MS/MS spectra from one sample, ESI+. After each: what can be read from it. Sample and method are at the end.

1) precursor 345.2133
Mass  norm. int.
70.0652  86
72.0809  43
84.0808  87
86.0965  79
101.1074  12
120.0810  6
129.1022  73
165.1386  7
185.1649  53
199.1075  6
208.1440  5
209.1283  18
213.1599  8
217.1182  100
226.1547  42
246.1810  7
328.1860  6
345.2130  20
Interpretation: Ion C15H29N4O5+, likely [M+H]+ of C15H28N4O5; structure open. (p = 0.77). It comes off at 2.3 min.
Peak assignments: m/z 70.0652 C4H8N+; m/z 72.0809 C4H10N+; m/z 84.0808 C5H10N+; m/z 86.0965 C5H12N+; m/z 101.1074 C5H13N2+; m/z 120.0810 C8H10N+; m/z 129.1022 C6H13N2O+; m/z 165.1386 C10H17N2+; m/z 185.1649 C10H21N2O+; m/z 199.1075 C9H15N2O3+; m/z 208.1440 C11H18N3O+; m/z 209.1283 C11H17N2O2+; m/z 213.1599 C11H21N2O2+; m/z 217.1182 C9H17N2O4+; m/z 226.1547 C11H20N3O2+; m/z 246.1810 C11H24N3O3+ (loss of C4H5NO2); m/z 328.1860 C15H26N3O5+ (loss of NH3); m/z 345.2130 C15H29N4O5+ precursor

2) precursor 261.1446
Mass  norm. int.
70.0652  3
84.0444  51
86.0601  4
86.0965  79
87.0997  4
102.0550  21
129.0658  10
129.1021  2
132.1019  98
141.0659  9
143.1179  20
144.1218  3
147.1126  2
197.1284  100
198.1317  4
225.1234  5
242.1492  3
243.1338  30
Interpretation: Ion C11H21N2O5+, likely [M+H]+ of C11H20N2O5; structure open. Likely class: Carboxylic acids and derivatives. (p = 0.97). It comes off at 2.4 min.
Candidates for C11H20N2O5 [M+H]+, with the chance of each: glutamylisoleucine, CCC(C)C(NC(=O)C(N)CCC(=O)O)C(=O)O 0.43; Glu-Leu, CC(C)CC(NC(=O)C(N)CCC(=O)O)C(=O)O 0.03; gamma-Glu-Ile, CCC(C)C(NC(=O)CCC(N)C(=O)O)C(=O)O 0.03; something else 0.51
Peak assignments: m/z 84.0444 C4H6NO+; m/z 86.0601 C4H8NO+; m/z 86.0965 C5H12N+; m/z 102.0550 C4H8NO2+; m/z 129.0658 C5H9N2O2+; m/z 132.1019 C6H14NO2+; m/z 141.0659 C6H9N2O2+; m/z 143.1179 C7H15N2O+; m/z 197.1284 C10H17N2O2+ (loss of CH2O2 + H2O); m/z 225.1234 C11H17N2O3+ (loss of 2 H2O); m/z 243.1338 C11H19N2O4+ (loss of H2O)

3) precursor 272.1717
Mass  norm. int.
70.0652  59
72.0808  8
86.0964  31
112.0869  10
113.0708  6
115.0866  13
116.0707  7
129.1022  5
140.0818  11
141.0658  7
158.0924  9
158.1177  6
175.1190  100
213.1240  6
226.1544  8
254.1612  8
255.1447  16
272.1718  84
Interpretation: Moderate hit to Prolylarginine, N=C(N)NCCCC(NC(=O)C1CCCN1)C(=O)O; C11H21N5O3 as [M+H]+. The formula is firmer than the structure. Class: Organic acids and derivatives / Carboxylic acids and derivatives. It comes off at 2.4 min.
Peak assignments: m/z 70.0652 C4H8N+; m/z 72.0808 C4H10N+; m/z 112.0869 C5H10N3+; m/z 115.0866 C5H11N2O+; m/z 116.0707 C5H10NO2+; m/z 140.0818 C6H10N3O+; m/z 141.0658 C6H9N2O2+; m/z 158.0924 C6H12N3O2+; m/z 175.1190 C6H15N4O2+ (loss of C5H7NO); m/z 213.1240 C10H17N2O3+ (loss of CH5N3); m/z 254.1612 C11H20N5O2+ (loss of H2O); m/z 255.1447 C11H19N4O3+ (loss of NH3); m/z 272.1718 C11H22N5O3+ precursor

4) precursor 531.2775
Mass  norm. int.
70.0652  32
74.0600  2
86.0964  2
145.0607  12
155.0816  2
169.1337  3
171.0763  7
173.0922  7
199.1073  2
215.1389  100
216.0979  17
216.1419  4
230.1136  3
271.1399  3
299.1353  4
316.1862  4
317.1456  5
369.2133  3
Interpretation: Ion C22H39N6O9+, likely [M+H]+ of C22H38N6O9; structure open. Likely class: Carboxylic acids and derivatives. (p = 0.99). It comes off at 2.5 min.
Peak assignments: m/z 70.0652 C4H8N+; m/z 145.0607 C5H9N2O3+; m/z 171.0763 C7H11N2O3+; m/z 173.0922 C7H13N2O3+; m/z 215.1389 C10H19N2O3+; m/z 216.0979 C8H14N3O4+; m/z 299.1353 C12H19N4O5+; m/z 317.1456 C12H21N4O6+

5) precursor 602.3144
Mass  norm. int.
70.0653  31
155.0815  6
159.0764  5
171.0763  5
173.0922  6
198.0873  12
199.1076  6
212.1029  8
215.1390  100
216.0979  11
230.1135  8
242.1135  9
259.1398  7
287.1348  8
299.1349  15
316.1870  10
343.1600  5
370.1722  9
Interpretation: Ion C25H44N7O10+, likely [M+H]+ of C25H43N7O10; structure open. (p = 0.93). It comes off at 2.5 min.
Peak assignments: m/z 70.0653 C4H8N+; m/z 155.0815 C7H11N2O2+; m/z 159.0764 C6H11N2O3+; m/z 171.0763 C7H11N2O3+; m/z 173.0922 C7H13N2O3+; m/z 198.0873 C8H12N3O3+; m/z 199.1076 C9H15N2O3+; m/z 212.1029 C9H14N3O3+; m/z 215.1390 C10H19N2O3+; m/z 216.0979 C8H14N3O4+; m/z 230.1135 C9H16N3O4+; m/z 242.1135 C10H16N3O4+; m/z 259.1398 C10H19N4O4+; m/z 287.1348 C11H19N4O5+; m/z 299.1349 C12H19N4O5+; m/z 316.1870 C14H26N3O5+; m/z 343.1600 C13H27O10+; m/z 370.1722 C15H24N5O6+

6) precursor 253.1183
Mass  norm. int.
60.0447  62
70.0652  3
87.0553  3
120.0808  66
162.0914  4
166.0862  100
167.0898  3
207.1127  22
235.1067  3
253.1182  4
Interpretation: C12H16N2O4, seen as [M+H]+. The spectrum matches Ser-phe, NC(CO)C(=O)NC(Cc1ccccc1)C(=O)O (MSI level 2). Compound class: Organic acids and derivatives > Carboxylic acids and derivatives. It comes off at 2.5 min.
Peak assignments: m/z 60.0447 C2H6NO+; m/z 70.0652 C4H8N+; m/z 87.0553 C3H7N2O+; m/z 120.0808 C8H10N+ phenylalanine immonium; m/z 162.0914 C10H12NO+ (loss of C2H5NO3); m/z 166.0862 C9H12NO2+ (*NC(Cc1ccccc1)C(=O)O); m/z 207.1127 C11H15N2O2+ (loss of CH2O2); m/z 253.1182 C12H17N2O4+ precursor

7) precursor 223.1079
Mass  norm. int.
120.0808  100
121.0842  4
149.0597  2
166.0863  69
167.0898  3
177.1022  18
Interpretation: [M+H]+ of Glycyl-L-phenylalanine (C11H14N2O3); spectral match. NCC(=O)NC(Cc1ccccc1)C(=O)O. Compound class: Organic acids and derivatives / Carboxylic acids and derivatives. It comes off at 2.6 min.
Peak assignments: m/z 120.0808 C8H10N+ phenylalanine immonium; m/z 149.0597 C9H9O2+ (*C(Cc1ccccc1)C(=O)O); m/z 166.0863 C9H12NO2+ (*NC(Cc1ccccc1)C(=O)O); m/z 177.1022 C10H13N2O+ (loss of CH2O2)

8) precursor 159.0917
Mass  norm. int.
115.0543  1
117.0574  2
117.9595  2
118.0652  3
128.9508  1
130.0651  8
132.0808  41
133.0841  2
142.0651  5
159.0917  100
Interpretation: The ion is C10H11N2+. May be an in-source fragment. (p = 1.00). It comes off at 2.6 min.
Peak assignments: m/z 118.0652 C8H8N+ (loss of C2H3N); m/z 130.0651 C9H8N+ (loss of CH3N); m/z 132.0808 C9H10N+ (loss of HCN); m/z 142.0651 C10H8N+ (loss of NH3); m/z 159.0917 C10H11N2+ precursor

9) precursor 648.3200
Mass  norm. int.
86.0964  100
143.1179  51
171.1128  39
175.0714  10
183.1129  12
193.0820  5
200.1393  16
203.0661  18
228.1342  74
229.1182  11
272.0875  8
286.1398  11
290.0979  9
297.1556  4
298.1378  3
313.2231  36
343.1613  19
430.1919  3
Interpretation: Ion C26H46N7O12+, likely [M+H]+ of C26H45N7O12; structure open. Likely class: Polypeptides. (p = 0.99). It comes off at 2.7 min.
Peak assignments: m/z 86.0964 C5H12N+; m/z 143.1179 C7H15N2O+; m/z 171.1128 C8H15N2O2+; m/z 175.0714 C6H11N2O4+; m/z 183.1129 C9H15N2O2+; m/z 193.0820 C6H13N2O5+; m/z 200.1393 C9H18N3O2+; m/z 203.0661 C7H11N2O5+; m/z 228.1342 C10H18N3O3+; m/z 229.1182 C10H17N2O4+; m/z 272.0875 C10H14N3O6+; m/z 286.1398 C12H20N3O5+; m/z 290.0979 C10H16N3O7+; m/z 313.2231 C15H29N4O3+; m/z 343.1613 C14H23N4O6+

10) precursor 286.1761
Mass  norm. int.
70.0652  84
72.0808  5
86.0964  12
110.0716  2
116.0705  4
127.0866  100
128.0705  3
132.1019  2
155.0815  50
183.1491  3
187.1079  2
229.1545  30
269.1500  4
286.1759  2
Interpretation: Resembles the [M+H]+ spectrum of diprotin A (CCC(C)C(N)C(=O)N1CCCC1C(=O)NC(C(=O)O)C(C)CC, m/z 342.2387); the precursor differs by -C4H8. Ion C13H24N3O4+, neutral C13H23N3O4. The link is tentative. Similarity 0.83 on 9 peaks. It comes off at 2.8 min.
Peak assignments: m/z 70.0652 C4H8N+; m/z 72.0808 C4H10N+; m/z 86.0964 C5H12N+; m/z 116.0705 C5H10NO2+; m/z 127.0866 C6H11N2O+; m/z 132.1019 C6H14NO2+; m/z 155.0815 C7H11N2O2+; m/z 183.1491 C10H19N2O+; m/z 229.1545 C11H21N2O3+ (loss of C2H3NO); m/z 286.1759 C13H24N3O4+ precursor

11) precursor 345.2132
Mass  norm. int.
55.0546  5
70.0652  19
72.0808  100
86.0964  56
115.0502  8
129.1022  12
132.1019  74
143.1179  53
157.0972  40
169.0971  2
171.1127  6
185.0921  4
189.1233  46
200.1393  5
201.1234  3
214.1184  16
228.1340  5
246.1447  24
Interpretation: Ion C15H29N4O5+, likely [M+H]+ of C15H28N4O5; structure open. (p = 1.00). It comes off at 2.8 min.
Peak assignments: m/z 55.0546 C4H7+; m/z 70.0652 C4H8N+; m/z 72.0808 C4H10N+; m/z 86.0964 C5H12N+; m/z 115.0502 C4H7N2O2+; m/z 129.1022 C6H13N2O+; m/z 132.1019 C6H14NO2+; m/z 143.1179 C7H15N2O+; m/z 157.0972 C7H13N2O2+; m/z 171.1127 C8H15N2O2+; m/z 189.1233 C8H17N2O3+; m/z 200.1393 C9H18N3O2+; m/z 214.1184 C9H16N3O3+; m/z 228.1340 C10H18N3O3+; m/z 246.1447 C10H20N3O4+ (loss of C5H9NO)

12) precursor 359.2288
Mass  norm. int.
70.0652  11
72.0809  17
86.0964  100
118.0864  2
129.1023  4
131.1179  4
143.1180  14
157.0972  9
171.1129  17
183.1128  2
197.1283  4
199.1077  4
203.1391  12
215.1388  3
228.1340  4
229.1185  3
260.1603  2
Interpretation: Ion C16H31N4O5+, likely [M+H]+ of C16H30N4O5; structure open. Likely class: Polypeptides. (p = 0.99). It comes off at 2.8 min.
Peak assignments: m/z 70.0652 C4H8N+; m/z 72.0809 C4H10N+; m/z 86.0964 C5H12N+; m/z 129.1023 C6H13N2O+; m/z 131.1179 C6H15N2O+; m/z 143.1180 C7H15N2O+; m/z 157.0972 C7H13N2O2+; m/z 171.1129 C8H15N2O2+; m/z 203.1391 C9H19N2O3+; m/z 228.1340 C10H18N3O3+

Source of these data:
Species named by the depositors: Mammalia
MS platform: Q Exactive
Study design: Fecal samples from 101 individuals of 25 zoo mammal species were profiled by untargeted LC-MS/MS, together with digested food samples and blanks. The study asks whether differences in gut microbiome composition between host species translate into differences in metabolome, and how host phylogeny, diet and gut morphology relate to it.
Material: in vitro digested food
Method: LC-MS/MS, Q Exactive, DDA
Extract: 50% methanol
Data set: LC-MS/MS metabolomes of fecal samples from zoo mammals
Keywords: Feces
Accession: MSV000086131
